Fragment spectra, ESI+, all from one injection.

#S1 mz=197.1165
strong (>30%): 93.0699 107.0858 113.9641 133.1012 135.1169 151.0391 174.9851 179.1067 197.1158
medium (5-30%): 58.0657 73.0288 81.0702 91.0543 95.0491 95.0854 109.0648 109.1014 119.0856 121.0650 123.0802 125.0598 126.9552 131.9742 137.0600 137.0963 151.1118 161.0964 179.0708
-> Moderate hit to Loliolide, C1C(O)CC2(C)OC(=O)C=C2C1(C)C; C11H16O3 as [M+H]+. The formula is firmer than the structure. (Benzofurans). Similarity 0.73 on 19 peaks. Retention 127 s.
Peak formulas, by exact mass: 197.1158 C11H17O3+ (precursor) | 179.1067 C11H15O2+ loss of H2O | 161.0964 C11H13O+ loss of 2 H2O | 151.1118 C10H15O+ loss of CH2O2 | 137.0963 C9H13O+ loss of C2H4O2 | 137.0600 C8H9O2+ loss of C3H8O | 135.1169 C10H15+ loss of CH2O3 | 133.1012 C10H13+ loss of CH2O2 + H2O | 123.0802 C8H11O+ loss of C3H6O2 | 121.0650 C8H9O+ loss of C3H8O2 | 119.0856 C9H11+ loss of C2H6O3 | 109.1014 C8H13+ loss of C3H4O3 | 109.0648 C7H9O+ loss of C4H8O2 | 107.0858 C8H11+ loss of C3H6O3 | 95.0854 C7H11+ | 95.0491 C6H7O+ | 93.0699 C7H9+ | 91.0543 C7H7+ | 81.0702 C6H9+

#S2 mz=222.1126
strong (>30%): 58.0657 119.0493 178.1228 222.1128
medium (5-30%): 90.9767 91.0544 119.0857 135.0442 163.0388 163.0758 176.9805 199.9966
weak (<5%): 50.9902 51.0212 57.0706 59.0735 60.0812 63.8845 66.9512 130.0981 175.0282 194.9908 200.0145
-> Ion formula C12H16NO3+; adduct and structure open. Confidence 1.00. Retention 131 s.
Structure candidates for C12H16NO3 [M]+, most likely first: C[N+](C)(C)CC(=O)c1ccc(C(=O)O)cc1 (in silico) (10%) | C[N+](C)(C)C(C(=O)O)C(=O)c1ccccc1 (in silico) (10%) | other (80%)
Peak formulas, by exact mass: 222.1128 C12H16NO3+ (precursor) | 178.1228 C11H16NO+ loss of CO2 | 163.0758 C10H11O2+ loss of C2H5NO | 163.0388 C9H7O3+ loss of C3H9N | 135.0442 C8H7O2+ loss of C4H9NO | 119.0857 C9H11+ | 119.0493 C8H7O+ | 91.0544 C7H7+ | 60.0812 C3H10N+ | 58.0657 C3H8N+

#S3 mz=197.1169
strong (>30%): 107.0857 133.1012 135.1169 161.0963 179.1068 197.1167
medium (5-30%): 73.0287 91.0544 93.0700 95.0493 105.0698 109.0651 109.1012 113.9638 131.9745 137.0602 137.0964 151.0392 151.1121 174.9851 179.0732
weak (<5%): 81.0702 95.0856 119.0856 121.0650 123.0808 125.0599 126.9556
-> [M+H]+ of C11H16O3. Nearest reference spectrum Loliolide, CC1(C)CC(O)CC2(C)OC(=O)C=C12; the fit is partial, so an isomer is as likely. Belongs to Organoheterocyclic compounds > Benzofurans. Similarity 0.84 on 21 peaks. Retention 138 s.
Peak formulas, by exact mass: 197.1167 C11H17O3+ (precursor) | 179.1068 C11H15O2+ loss of H2O | 161.0963 C11H13O+ loss of 2 H2O | 151.1121 C10H15O+ loss of CH2O2 | 137.0964 C9H13O+ loss of C2H4O2 | 137.0602 C8H9O2+ loss of C3H8O | 135.1169 C10H15+ loss of CH2O3 | 133.1012 C10H13+ loss of CH2O2 + H2O | 123.0808 C8H11O+ loss of C3H6O2 | 121.0650 C8H9O+ loss of C3H8O2 | 119.0856 C9H11+ loss of C2H6O3 | 109.1012 C8H13+ loss of C3H4O3 | 109.0651 C7H9O+ loss of C4H8O2 | 107.0857 C8H11+ loss of C3H6O3 | 105.0698 C8H9+ loss of C3H8O3 | 95.0856 C7H11+ | 95.0493 C6H7O+ | 93.0700 C7H9+ | 91.0544 C7H7+ | 81.0702 C6H9+

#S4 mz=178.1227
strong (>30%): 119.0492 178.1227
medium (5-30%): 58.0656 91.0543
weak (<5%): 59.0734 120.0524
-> Ion formula C11H16NO+; adduct and structure open. Class: Benzene and substituted derivatives. Confidence 1.00. Retention 138 s.
Peak formulas, by exact mass: 178.1227 C11H16NO+ (precursor) | 119.0492 C8H7O+ loss of C3H9N | 91.0543 C7H7+ loss of C4H9NO | 58.0656 C3H8N+

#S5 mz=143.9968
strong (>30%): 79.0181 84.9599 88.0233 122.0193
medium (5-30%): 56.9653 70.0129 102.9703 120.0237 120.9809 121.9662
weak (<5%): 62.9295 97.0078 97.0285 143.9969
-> No confident match or formula. Retention 140 s.

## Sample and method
Source: Homo sapiens
Acquired on: Q Exactive
This injection: method: C18 positive ESI, Q Exactive; run type: standard; material: standard mix of compounds
Data set: Amerindians UrbanizationGradient
